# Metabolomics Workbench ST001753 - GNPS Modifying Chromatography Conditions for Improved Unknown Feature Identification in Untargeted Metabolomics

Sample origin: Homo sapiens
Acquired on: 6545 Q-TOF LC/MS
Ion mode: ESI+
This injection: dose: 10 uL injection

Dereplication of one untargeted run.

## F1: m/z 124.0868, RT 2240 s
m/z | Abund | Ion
124.0867 | 100 | precursor
83.0603 | 54 | C4H7N2+ (C2H3N lost)
42.0343 | 43 | C2H4N+ (C4H6N2 lost)
107.0600 | 14 | C6H7N2+ (NH3 lost)
66.0338 | 9 | C4H4N+ (C2H6N2 lost)
79.0534 | 8 | 
56.0494 | 7 | C3H6N+ (C3H4N2 lost)
65.0393 | 5 | C5H5+ (CH5N3 lost)
43.0296 | 5 | 
96.0230 | 4 | 
70.0370 | 3 | 
77.0395 | 2 | 
122.0255 | 1 | 
ID: Ion formula C6H10N3+; adduct and structure open. Possibly formed in the source.

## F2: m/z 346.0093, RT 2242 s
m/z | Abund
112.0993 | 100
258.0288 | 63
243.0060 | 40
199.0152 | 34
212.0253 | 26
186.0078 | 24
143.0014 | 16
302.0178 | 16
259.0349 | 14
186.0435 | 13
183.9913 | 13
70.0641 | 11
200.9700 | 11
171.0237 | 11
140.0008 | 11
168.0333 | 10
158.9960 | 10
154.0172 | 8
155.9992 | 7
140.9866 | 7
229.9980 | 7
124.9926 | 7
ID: Unassigned.

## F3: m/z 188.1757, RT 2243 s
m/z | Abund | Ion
114.0906 | 100 | C6H12NO+ (C3H10N2 lost)
171.1490 | 40 | C9H19N2O+ (NH3 lost)
72.0806 | 20 | C4H10N+
112.1110 | 17 | C7H14N+ (C2H8N2O lost)
84.0810 | 17 | C5H10N+
143.1062 | 16 | 
129.1383 | 15 | 
71.0509 | 7 | 
72.0435 | 5 | C3H6NO+
128.0672 | 5 | 
160.0848 | 3 | 
60.0430 | 3 | 
ID: [M+H]+ of C9H21N3O. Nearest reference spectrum N8-Acetylspermidine, CC(O)=NCCCCNCCCN; the fit is partial, so an isomer is as likely.

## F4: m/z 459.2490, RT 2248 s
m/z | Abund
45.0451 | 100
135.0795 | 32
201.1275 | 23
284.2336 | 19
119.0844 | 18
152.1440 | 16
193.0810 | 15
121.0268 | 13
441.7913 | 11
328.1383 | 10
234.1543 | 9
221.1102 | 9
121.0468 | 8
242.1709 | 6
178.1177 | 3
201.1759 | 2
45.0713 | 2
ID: Unassigned.

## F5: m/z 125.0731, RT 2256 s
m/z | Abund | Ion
84.0438 | 100 | C4H6NO+ (C2H3N lost)
42.0342 | 24 | C2H4N+ (C4H5NO lost)
84.0623 | 21 | 
84.0216 | 21 | 
44.0125 | 8 | CH2NO+ (C5H7N lost)
83.0600 | 7 | C4H7N2+ (C2H2O lost)
67.0368 | 6 | 
98.9792 | 3 | 
95.9853 | 3 | 
ID: Ion formula C6H9N2O+; adduct and structure open.

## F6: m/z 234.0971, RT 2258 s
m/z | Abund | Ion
102.0549 | 100 | C4H8NO2+
56.0501 | 89 | C3H6N+
143.0565 | 87 | 
97.0262 | 87 | 
216.0841 | 75 | 
114.0533 | 48 | 
174.0770 | 45 | 
126.0558 | 37 | 
60.0430 | 37 | 
53.0380 | 35 | C4H5+
57.0321 | 34 | 
85.0287 | 34 | C4H5O2+
168.0641 | 31 | 
161.0642 | 31 | 
72.0443 | 27 | C3H6NO+
234.0953 | 27 | precursor
82.0642 | 27 | C5H8N+
84.0414 | 24 | 
156.0685 | 24 | 
58.0656 | 23 | C3H8N+
46.0652 | 16 | C2H8N+
138.0527 | 16 | 
ID: Ion formula C9H16NO6+; adduct and structure open.

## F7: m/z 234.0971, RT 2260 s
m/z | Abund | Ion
102.0545 | 100 | C4H8NO2+
60.0436 | 60 | C2H6NO+
111.0434 | 56 | C6H7O2+
126.0539 | 51 | C6H8NO2+
216.0888 | 48 | 
110.0604 | 46 | C6H8NO+
42.0342 | 45 | C2H4N+
116.0686 | 42 | 
112.0389 | 38 | C5H6NO2+
101.0193 | 36 | 
73.0270 | 34 | 
198.0757 | 33 | C9H12NO4+ (2 H2O lost)
188.0909 | 32 | C8H14NO4+ (CH2O2 lost)
69.0330 | 31 | C4H5O+
90.0573 | 30 | 
86.0594 | 30 | C4H8NO+
170.0755 | 29 | 
143.0568 | 29 | 
168.0620 | 26 | 
132.0628 | 23 | 
97.0265 | 22 | 
217.1031 | 21 | 
ID: Ion formula C9H16NO6+; adduct and structure open.

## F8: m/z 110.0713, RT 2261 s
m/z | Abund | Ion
83.0604 | 100 | C4H7N2+ (HCN lost)
56.0496 | 67 | C3H6N+ (C2H2N2 lost)
93.0453 | 36 | C5H5N2+ (NH3 lost)
69.0452 | 13 | C3H5N2+ (C2H3N lost)
81.0455 | 13 | C4H5N2+ (CH3N lost)
110.0726 | 13 | 
82.0524 | 11 | 
66.0341 | 8 | C4H4N+ (CH4N2 lost)
80.0487 | 5 | 
67.0544 | 5 | 
ID: Ion formula C5H8N3+; adduct and structure open. Possibly formed in the source.

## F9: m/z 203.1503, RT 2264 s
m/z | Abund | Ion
70.0654 | 100 | C4H8N+
71.0604 | 52 | C3H7N2+
116.0698 | 50 | C5H10NO2+ (C3H9N3 lost)
88.0859 | 21 | C3H10N3+
158.1288 | 14 | C7H16N3O+ (CH3NO lost)
172.1074 | 10 | C7H14N3O2+ (CH5N lost)
115.0860 | 6 | C5H11N2O+ (C3H8N2O lost)
97.0734 | 6 | 
58.0540 | 3 | 
42.0337 | 3 | 
77.0372 | 3 | 
ID: Symmetric dimethylarginine, C8H18N4O2, [M+H]+, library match (level 2). SMILES CN=C(NC)NCCCC(N)C(=O)O Alternative with the same formula: N,N-dimethylarginine (CN(C)C(=N)NCCCC(N)C(=O)O).

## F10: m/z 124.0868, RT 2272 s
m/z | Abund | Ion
124.0871 | 100 | precursor
83.0602 | 65 | C4H7N2+ (C2H3N lost)
42.0342 | 34 | C2H4N+ (C4H6N2 lost)
107.0608 | 12 | C6H7N2+ (NH3 lost)
66.0335 | 10 | C4H4N+ (C2H6N2 lost)
67.0525 | 7 | 
56.0497 | 7 | C3H6N+ (C3H4N2 lost)
96.0448 | 7 | 
68.0575 | 6 | 
55.0540 | 4 | C4H7+ (C2H3N3 lost)
53.0369 | 4 | 
96.0665 | 4 | 
67.0169 | 3 | 
79.0527 | 3 | 
81.0437 | 2 | 
84.0436 | 2 | 
106.0607 | 2 | 
ID: Ion formula C6H10N3+; adduct and structure open.

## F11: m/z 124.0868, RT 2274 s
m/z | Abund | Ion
124.0865 | 100 | precursor
42.0340 | 83 | C2H4N+ (C4H6N2 lost)
83.0604 | 73 | C4H7N2+ (C2H3N lost)
56.0501 | 14 | C3H6N+ (C3H4N2 lost)
107.0604 | 10 | C6H7N2+ (NH3 lost)
66.0322 | 7 | 
84.0428 | 6 | 
81.0426 | 5 | 
106.0663 | 5 | 
ID: Ion formula C6H10N3+; adduct and structure open.

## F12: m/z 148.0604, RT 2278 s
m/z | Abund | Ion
84.0442 | 100 | C4H6NO+ (CH2O2 + H2O lost)
56.0496 | 19 | C3H6N+ (C2H4O4 lost)
41.0382 | 16 | C3H5+
102.0548 | 5 | C4H8NO2+ (CH2O2 lost)
77.0381 | 4 | 
85.0257 | 4 | 
ID: glutamic acid, C5H9NO4, [M+H]+, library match (level 2). SMILES NC(CCC(=O)O)C(=O)O

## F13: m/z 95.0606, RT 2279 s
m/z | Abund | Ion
95.0599 | 100 | precursor
68.0498 | 76 | C4H6N+ (HCN lost)
41.0391 | 58 | C3H5+ (C2H2N2 lost)
54.0335 | 12 | C3H4N+ (C2H3N lost)
42.0337 | 9 | C2H4N+ (C3H3N lost)
67.0515 | 6 | 
92.0476 | 4 | 
55.0542 | 3 | 
ID: Likely formula C5H6N2 ([M+H]+, ion C5H7N2+).

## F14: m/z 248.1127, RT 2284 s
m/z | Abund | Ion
85.0282 | 100 | C4H5O2+
60.0814 | 36 | C3H10N+
248.1161 | 11 | 
144.0990 | 10 | 
59.0728 | 6 | 
220.1761 | 5 | 
64.9761 | 4 | 
103.0379 | 3 | 
85.0639 | 2 | 
86.0309 | 2 | 
ID: Fragments are those of a acylcarnitine. Mass fits CAR 3:1;O2, C10H17NO6, as [M+H]+. The places of the oxygens and of any double bond are not determined.

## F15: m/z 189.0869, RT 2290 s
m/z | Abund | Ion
56.0496 | 100 | C3H6N+
102.0547 | 73 | C4H8NO2+ (C3H5NO2 lost)
88.0391 | 10 | C3H6NO2+
143.0812 | 10 | C6H11N2O2+ (CH2O2 lost)
123.0742 | 9 | 
68.0463 | 5 | 
70.0642 | 4 | 
130.0697 | 3 | 
189.0858 | 2 | precursor
ID: Ion formula C7H13N2O4+; adduct and structure open.

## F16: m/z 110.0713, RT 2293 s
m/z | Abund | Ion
83.0605 | 100 | C4H7N2+ (HCN lost)
56.0498 | 83 | C3H6N+ (C2H2N2 lost)
93.0447 | 50 | C5H5N2+ (NH3 lost)
110.0709 | 26 | precursor
82.0526 | 16 | 
81.0447 | 16 | C4H5N2+ (CH3N lost)
66.0341 | 15 | C4H4N+ (CH4N2 lost)
69.0446 | 3 | 
54.0341 | 3 | 
43.0423 | 2 | 
ID: Ion formula C5H8N3+; adduct and structure open. Possibly formed in the source.

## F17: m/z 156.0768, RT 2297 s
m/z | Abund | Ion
110.0712 | 100 | C5H8N3+ histidine immonium
83.0605 | 25 | C4H7N2+ (*Cc1c[nH]cn1)
93.0447 | 17 | C5H5N2+ (CH5NO2 lost)
95.0601 | 10 | C5H7N2+ (CH3NO2 lost)
82.0525 | 8 | 
56.0498 | 3 | C3H6N+
68.0499 | 2 | C4H6N+ (C2H4N2O2 lost)
ID: C6H9N3O2, seen as [M+H]+. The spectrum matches histidine, NC(Cc1c[nH]cn1)C(=O)O (MSI level 2).

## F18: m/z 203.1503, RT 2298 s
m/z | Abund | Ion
70.0654 | 100 | C4H8N+
116.0706 | 57 | C5H10NO2+ (*CCCC(N)C(=O)O)
71.0602 | 53 | C3H7N2+
172.1076 | 15 | C7H14N3O2+ (CH5N lost)
158.1289 | 15 | C7H16N3O+ (CH3NO lost)
88.0869 | 14 | C3H10N3+
115.0870 | 7 | C5H11N2O+ (C3H8N2O lost)
72.0811 | 5 | C4H10N+
44.0500 | 3 | C2H6N+
203.1498 | 3 | precursor
133.0959 | 3 | 
126.1020 | 2 | C6H12N3+ (C2H7NO2 lost)
ID: Putatively Symmetric dimethylarginine (C8H18N4O2, [M+H]+): CN=C(NC)NCCCC(N)C(=O)O

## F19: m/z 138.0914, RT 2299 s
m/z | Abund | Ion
138.0908 | 100 | precursor
121.0886 | 62 | C8H11N+•
81.0446 | 18 | 
110.0974 | 17 | 
95.0723 | 14 | 
83.0588 | 13 | 
93.0685 | 12 | 
94.0272 | 9 | 
77.0382 | 8 | C6H5+ (C2H7NO lost)
82.0650 | 8 | C5H8N+ (C3H4O lost)
97.0753 | 8 | 
68.0488 | 8 | C4H6N+ (C4H6O lost)
79.0531 | 6 | 
96.0793 | 6 | 
95.0589 | 6 | 
41.0397 | 6 | 
93.0437 | 6 | 
94.0644 | 5 | C6H8N+ (C2H4O lost)
110.0682 | 4 | 
123.0677 | 4 | 
69.0735 | 4 | 
109.0388 | 4 | 
ID: Likely formula C8H11NO ([M+H]+, ion C8H12NO+).

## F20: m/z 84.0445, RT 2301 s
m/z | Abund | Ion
56.0496 | 100 | C3H6N+ (CO lost)
41.0388 | 34 | C3H5+ (HNCO lost)
84.0440 | 14 | precursor
57.0528 | 10 | 
66.0343 | 6 | C4H4N+ (H2O lost)
ID: Tentative composition C4H6NO+.
